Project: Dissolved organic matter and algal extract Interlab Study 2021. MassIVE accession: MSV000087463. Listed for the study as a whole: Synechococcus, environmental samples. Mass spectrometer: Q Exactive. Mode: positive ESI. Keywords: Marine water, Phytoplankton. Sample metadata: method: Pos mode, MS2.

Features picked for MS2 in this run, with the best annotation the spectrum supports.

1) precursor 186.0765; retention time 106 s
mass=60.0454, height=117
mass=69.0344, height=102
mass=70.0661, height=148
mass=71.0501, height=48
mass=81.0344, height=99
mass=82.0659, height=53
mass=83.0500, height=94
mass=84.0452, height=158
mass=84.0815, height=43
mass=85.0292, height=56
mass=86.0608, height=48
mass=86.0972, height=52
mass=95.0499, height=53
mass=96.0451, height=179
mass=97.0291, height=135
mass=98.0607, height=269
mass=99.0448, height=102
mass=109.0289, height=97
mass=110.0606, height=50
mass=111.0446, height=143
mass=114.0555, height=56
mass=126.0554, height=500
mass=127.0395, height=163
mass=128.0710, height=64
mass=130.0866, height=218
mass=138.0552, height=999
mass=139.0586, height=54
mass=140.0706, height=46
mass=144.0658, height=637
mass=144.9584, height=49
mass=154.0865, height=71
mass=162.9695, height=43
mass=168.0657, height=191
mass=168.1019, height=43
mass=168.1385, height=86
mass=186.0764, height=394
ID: Ion formula C8H12NO4+; adduct and structure open. Confidence 1.00.
Peak assignments: 186.0764 C8H12NO4+ (precursor); 168.0657 C8H10NO3+; 144.0658 C6H10NO3+; 140.0706 C7H10NO2+; 138.0552 C7H8NO2+; 130.0866 C6H12NO2+; 128.0710 C6H10NO2+; 127.0395 C6H7O3+; 126.0554 C6H8NO2+; 114.0555 C5H8NO2+; 111.0446 C6H7O2+; 110.0606 C6H8NO+; 109.0289 C6H5O2+; 99.0448 C5H7O2+; 98.0607 C5H8NO+; 97.0291 C5H5O2+; 96.0451 C5H6NO+; 95.0499 C6H7O+; 86.0972 C5H12N+; 86.0608 C4H8NO+; 85.0292 C4H5O2+; 84.0815 C5H10N+; 84.0452 C4H6NO+; 83.0500 C5H7O+; 82.0659 C5H8N+; 81.0344 C5H5O+; 71.0501 C4H7O+; 70.0661 C4H8N+; 69.0344 C4H5O+; 60.0454 C2H6NO+

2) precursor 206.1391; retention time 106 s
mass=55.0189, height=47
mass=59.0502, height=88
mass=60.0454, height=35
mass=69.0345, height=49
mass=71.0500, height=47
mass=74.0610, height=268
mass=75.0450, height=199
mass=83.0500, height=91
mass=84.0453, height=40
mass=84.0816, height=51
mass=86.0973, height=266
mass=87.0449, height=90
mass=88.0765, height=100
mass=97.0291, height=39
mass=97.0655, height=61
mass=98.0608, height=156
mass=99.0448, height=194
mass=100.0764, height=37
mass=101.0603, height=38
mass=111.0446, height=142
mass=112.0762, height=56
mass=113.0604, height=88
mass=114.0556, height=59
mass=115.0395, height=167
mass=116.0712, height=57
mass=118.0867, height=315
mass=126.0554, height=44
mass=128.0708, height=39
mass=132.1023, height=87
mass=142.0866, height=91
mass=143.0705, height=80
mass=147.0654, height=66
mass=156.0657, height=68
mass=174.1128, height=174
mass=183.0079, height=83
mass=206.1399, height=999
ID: Ion formula C9H20NO4+; adduct and structure open. Confidence 0.99.
Peak assignments: 206.1399 C9H20NO4+ (precursor); 174.1128 C8H16NO3+; 147.0654 C6H11O4+; 143.0705 C7H11O3+; 142.0866 C7H12NO2+; 132.1023 C6H14NO2+; 128.0708 C6H10NO2+; 126.0554 C6H8NO2+; 118.0867 C5H12NO2+; 116.0712 C5H10NO2+; 113.0604 C6H9O2+; 112.0762 C6H10NO+; 111.0446 C6H7O2+; 101.0603 C5H9O2+; 100.0764 C5H10NO+; 99.0448 C5H7O2+; 98.0608 C5H8NO+; 97.0655 C6H9O+; 97.0291 C5H5O2+; 88.0765 C4H10NO+; 87.0449 C4H7O2+; 86.0973 C5H12N+; 84.0816 C5H10N+; 84.0453 C4H6NO+; 83.0500 C5H7O+; 75.0450 C3H7O2+; 74.0610 C3H8NO+; 71.0500 C4H7O+; 69.0345 C4H5O+; 60.0454 C2H6NO+; 59.0502 C3H7O+; 55.0189 C3H3O+

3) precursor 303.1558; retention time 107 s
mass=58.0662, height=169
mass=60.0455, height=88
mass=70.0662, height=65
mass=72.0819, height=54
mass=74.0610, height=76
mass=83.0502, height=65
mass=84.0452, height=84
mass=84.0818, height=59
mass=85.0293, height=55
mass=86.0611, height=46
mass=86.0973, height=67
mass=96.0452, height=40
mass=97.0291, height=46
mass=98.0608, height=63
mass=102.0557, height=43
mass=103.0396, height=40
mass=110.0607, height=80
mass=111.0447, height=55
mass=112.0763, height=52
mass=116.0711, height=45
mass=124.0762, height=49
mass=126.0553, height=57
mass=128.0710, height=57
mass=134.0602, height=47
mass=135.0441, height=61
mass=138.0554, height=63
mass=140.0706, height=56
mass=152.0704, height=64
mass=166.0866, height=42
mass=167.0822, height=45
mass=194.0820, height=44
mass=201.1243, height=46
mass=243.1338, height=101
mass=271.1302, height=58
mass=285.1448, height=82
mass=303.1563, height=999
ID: Ion formula probably C13H23N2O6+. Confidence 0.72.
Peak assignments: 303.1563 C13H23N2O6+ (precursor); 285.1448 C13H21N2O5+; 271.1302 C12H19N2O5+; 243.1338 C11H19N2O4+; 201.1243 C9H17N2O3+; 194.0820 C10H12NO3+; 167.0822 C8H11N2O2+; 166.0866 C9H12NO2+; 152.0704 C8H10NO2+; 140.0706 C7H10NO2+; 138.0554 C7H8NO2+; 135.0441 C8H7O2+; 134.0602 C8H8NO+; 128.0710 C6H10NO2+; 126.0553 C6H8NO2+; 124.0762 C7H10NO+; 116.0711 C5H10NO2+; 112.0763 C6H10NO+; 111.0447 C6H7O2+; 110.0607 C6H8NO+; 103.0396 C4H7O3+; 102.0557 C4H8NO2+; 98.0608 C5H8NO+; 97.0291 C5H5O2+; 96.0452 C5H6NO+; 86.0973 C5H12N+; 86.0611 C4H8NO+; 85.0293 C4H5O2+; 84.0818 C5H10N+; 84.0452 C4H6NO+; 83.0502 C5H7O+; 74.0610 C3H8NO+; 72.0819 C4H10N+; 70.0662 C4H8N+; 60.0455 C2H6NO+; 58.0662 C3H8N+

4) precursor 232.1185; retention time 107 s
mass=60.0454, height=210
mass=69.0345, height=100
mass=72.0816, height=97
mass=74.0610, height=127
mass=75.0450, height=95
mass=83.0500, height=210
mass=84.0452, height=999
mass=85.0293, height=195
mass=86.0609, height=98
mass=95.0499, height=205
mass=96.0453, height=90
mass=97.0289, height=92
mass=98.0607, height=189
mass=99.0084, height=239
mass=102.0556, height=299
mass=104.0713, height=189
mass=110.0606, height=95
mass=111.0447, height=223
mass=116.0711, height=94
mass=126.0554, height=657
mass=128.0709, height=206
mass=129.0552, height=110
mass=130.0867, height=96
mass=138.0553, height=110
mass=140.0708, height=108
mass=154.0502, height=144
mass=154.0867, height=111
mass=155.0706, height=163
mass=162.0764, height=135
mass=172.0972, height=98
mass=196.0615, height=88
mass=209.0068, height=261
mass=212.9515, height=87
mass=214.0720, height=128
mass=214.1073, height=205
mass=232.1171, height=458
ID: Ion formula C10H18NO5+; adduct and structure open. Confidence 0.99.
Peak assignments: 232.1171 C10H18NO5+ (precursor); 214.1073 C10H16NO4+; 172.0972 C8H14NO3+; 162.0764 C6H12NO4+; 155.0706 C8H11O3+; 154.0867 C8H12NO2+; 154.0502 C7H8NO3+; 140.0708 C7H10NO2+; 138.0553 C7H8NO2+; 130.0867 C6H12NO2+; 129.0552 C6H9O3+; 128.0709 C6H10NO2+; 126.0554 C6H8NO2+; 116.0711 C5H10NO2+; 111.0447 C6H7O2+; 110.0606 C6H8NO+; 104.0713 C4H10NO2+; 102.0556 C4H8NO2+; 99.0084 C4H3O3+; 98.0607 C5H8NO+; 97.0289 C5H5O2+; 96.0453 C5H6NO+; 95.0499 C6H7O+; 86.0609 C4H8NO+; 85.0293 C4H5O2+; 84.0452 C4H6NO+; 83.0500 C5H7O+; 75.0450 C3H7O2+; 74.0610 C3H8NO+; 72.0816 C4H10N+; 69.0345 C4H5O+; 60.0454 C2H6NO+

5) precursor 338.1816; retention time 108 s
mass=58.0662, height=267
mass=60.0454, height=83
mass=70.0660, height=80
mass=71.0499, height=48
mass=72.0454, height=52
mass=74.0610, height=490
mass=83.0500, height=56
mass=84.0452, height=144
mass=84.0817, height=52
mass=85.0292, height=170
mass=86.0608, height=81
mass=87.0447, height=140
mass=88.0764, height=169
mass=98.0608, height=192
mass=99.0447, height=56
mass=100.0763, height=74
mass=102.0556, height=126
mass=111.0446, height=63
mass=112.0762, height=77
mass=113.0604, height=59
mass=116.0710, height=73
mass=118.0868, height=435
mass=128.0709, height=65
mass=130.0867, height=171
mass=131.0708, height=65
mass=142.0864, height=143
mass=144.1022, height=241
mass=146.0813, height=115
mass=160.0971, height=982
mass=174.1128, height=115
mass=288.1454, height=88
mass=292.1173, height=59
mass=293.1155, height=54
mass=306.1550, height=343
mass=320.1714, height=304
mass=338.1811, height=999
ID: Ion formula C14H28NO8+; adduct and structure open. Class: Organooxygen compounds. Confidence 1.00.
Peak assignments: 338.1811 C14H28NO8+ (precursor); 320.1714 C14H26NO7+; 306.1550 C13H24NO7+; 288.1454 C13H22NO6+; 174.1128 C8H16NO3+; 160.0971 C7H14NO3+; 146.0813 C6H12NO3+; 144.1022 C7H14NO2+; 142.0864 C7H12NO2+; 131.0708 C6H11O3+; 130.0867 C6H12NO2+; 128.0709 C6H10NO2+; 118.0868 C5H12NO2+; 116.0710 C5H10NO2+; 113.0604 C6H9O2+; 112.0762 C6H10NO+; 111.0446 C6H7O2+; 102.0556 C4H8NO2+; 100.0763 C5H10NO+; 99.0447 C5H7O2+; 98.0608 C5H8NO+; 88.0764 C4H10NO+; 87.0447 C4H7O2+; 86.0608 C4H8NO+; 85.0292 C4H5O2+; 84.0817 C5H10N+; 84.0452 C4H6NO+; 83.0500 C5H7O+; 74.0610 C3H8NO+; 72.0454 C3H6NO+; 71.0499 C4H7O+; 70.0660 C4H8N+; 60.0454 C2H6NO+; 58.0662 C3H8N+

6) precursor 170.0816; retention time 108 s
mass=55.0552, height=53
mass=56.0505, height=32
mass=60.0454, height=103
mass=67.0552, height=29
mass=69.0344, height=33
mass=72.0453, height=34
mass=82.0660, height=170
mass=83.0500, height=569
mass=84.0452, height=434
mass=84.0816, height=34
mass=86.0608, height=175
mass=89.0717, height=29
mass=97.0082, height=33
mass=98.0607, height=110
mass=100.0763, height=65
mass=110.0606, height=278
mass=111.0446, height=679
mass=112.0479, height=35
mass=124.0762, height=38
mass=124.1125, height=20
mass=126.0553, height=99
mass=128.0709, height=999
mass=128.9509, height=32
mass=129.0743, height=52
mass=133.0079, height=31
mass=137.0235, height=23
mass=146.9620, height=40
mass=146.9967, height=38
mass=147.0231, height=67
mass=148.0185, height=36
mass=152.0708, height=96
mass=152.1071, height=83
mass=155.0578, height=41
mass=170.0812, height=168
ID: Ion formula C8H12NO3+; adduct and structure open. Confidence 1.00.
Peak assignments: 170.0812 C8H12NO3+ (precursor); 152.0708 C8H10NO2+; 128.0709 C6H10NO2+; 126.0553 C6H8NO2+; 111.0446 C6H7O2+; 110.0606 C6H8NO+; 100.0763 C5H10NO+; 98.0607 C5H8NO+; 86.0608 C4H8NO+; 84.0452 C4H6NO+; 83.0500 C5H7O+; 82.0660 C5H8N+; 60.0454 C2H6NO+; 55.0552 C4H7+

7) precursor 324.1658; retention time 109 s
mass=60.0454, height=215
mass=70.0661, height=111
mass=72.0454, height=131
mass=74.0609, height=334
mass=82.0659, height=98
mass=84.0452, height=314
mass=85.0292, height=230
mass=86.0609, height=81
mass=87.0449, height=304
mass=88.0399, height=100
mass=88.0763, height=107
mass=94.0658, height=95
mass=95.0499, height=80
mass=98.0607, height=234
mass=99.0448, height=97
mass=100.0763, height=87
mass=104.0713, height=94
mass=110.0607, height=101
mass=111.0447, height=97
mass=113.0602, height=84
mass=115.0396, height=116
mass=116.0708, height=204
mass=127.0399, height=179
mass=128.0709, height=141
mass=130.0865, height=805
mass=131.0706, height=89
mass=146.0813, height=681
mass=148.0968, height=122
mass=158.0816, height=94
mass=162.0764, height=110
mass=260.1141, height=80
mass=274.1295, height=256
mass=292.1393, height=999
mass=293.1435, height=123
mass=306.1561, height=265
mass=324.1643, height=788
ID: Ion formula C13H26NO8+; adduct and structure open. Confidence 1.00.
Peak assignments: 324.1643 C13H26NO8+ (precursor); 306.1561 C13H24NO7+; 292.1393 C12H22NO7+; 274.1295 C12H20NO6+; 260.1141 C11H18NO6+; 162.0764 C6H12NO4+; 158.0816 C7H12NO3+; 148.0968 C6H14NO3+; 146.0813 C6H12NO3+; 131.0706 C6H11O3+; 130.0865 C6H12NO2+; 128.0709 C6H10NO2+; 127.0399 C6H7O3+; 116.0708 C5H10NO2+; 115.0396 C5H7O3+; 113.0602 C6H9O2+; 111.0447 C6H7O2+; 110.0607 C6H8NO+; 104.0713 C4H10NO2+; 100.0763 C5H10NO+; 99.0448 C5H7O2+; 98.0607 C5H8NO+; 95.0499 C6H7O+; 94.0658 C6H8N+; 88.0763 C4H10NO+; 88.0399 C3H6NO2+; 87.0449 C4H7O2+; 86.0609 C4H8NO+; 85.0292 C4H5O2+; 84.0452 C4H6NO+; 82.0659 C5H8N+; 74.0609 C3H8NO+; 72.0454 C3H6NO+; 70.0661 C4H8N+; 60.0454 C2H6NO+

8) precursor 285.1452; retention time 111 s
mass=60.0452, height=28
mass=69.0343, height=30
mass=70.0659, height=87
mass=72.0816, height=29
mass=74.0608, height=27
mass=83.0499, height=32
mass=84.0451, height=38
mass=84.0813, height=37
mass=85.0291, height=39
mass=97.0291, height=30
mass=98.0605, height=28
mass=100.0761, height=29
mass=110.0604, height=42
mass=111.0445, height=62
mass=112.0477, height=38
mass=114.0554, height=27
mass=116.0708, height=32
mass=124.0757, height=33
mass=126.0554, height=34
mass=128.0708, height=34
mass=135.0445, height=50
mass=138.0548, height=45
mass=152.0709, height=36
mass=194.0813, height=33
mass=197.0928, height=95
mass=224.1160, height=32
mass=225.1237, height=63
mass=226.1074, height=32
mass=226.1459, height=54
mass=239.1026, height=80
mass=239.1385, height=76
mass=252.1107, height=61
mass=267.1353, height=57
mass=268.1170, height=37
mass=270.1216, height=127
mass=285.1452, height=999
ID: C13H21N2O5+; most likely C13H20N2O5 as [M+H]+. No structure assigned. Confidence 0.71.
Peak assignments: 285.1452 C13H21N2O5+ (precursor); 270.1216 C12H18N2O5+•; 267.1353 C13H19N2O4+; 252.1107 C12H16N2O4+•; 239.1385 C12H19N2O3+; 239.1026 C11H15N2O4+; 226.1459 C12H20NO3+; 226.1074 C11H16NO4+; 225.1237 C11H17N2O3+; 224.1160 C11H16N2O3+•; 197.0928 C9H13N2O3+; 194.0813 C10H12NO3+; 152.0709 C8H10NO2+; 138.0548 C7H8NO2+; 135.0445 C8H7O2+; 128.0708 C6H10NO2+; 126.0554 C6H8NO2+; 124.0757 C7H10NO+; 116.0708 C5H10NO2+; 114.0554 C5H8NO2+; 111.0445 C6H7O2+; 110.0604 C6H8NO+; 100.0761 C5H10NO+; 98.0605 C5H8NO+; 97.0291 C5H5O2+; 85.0291 C4H5O2+; 84.0813 C5H10N+; 84.0451 C4H6NO+; 83.0499 C5H7O+; 74.0608 C3H8NO+; 72.0816 C4H10N+; 70.0659 C4H8N+; 69.0343 C4H5O+; 60.0452 C2H6NO+
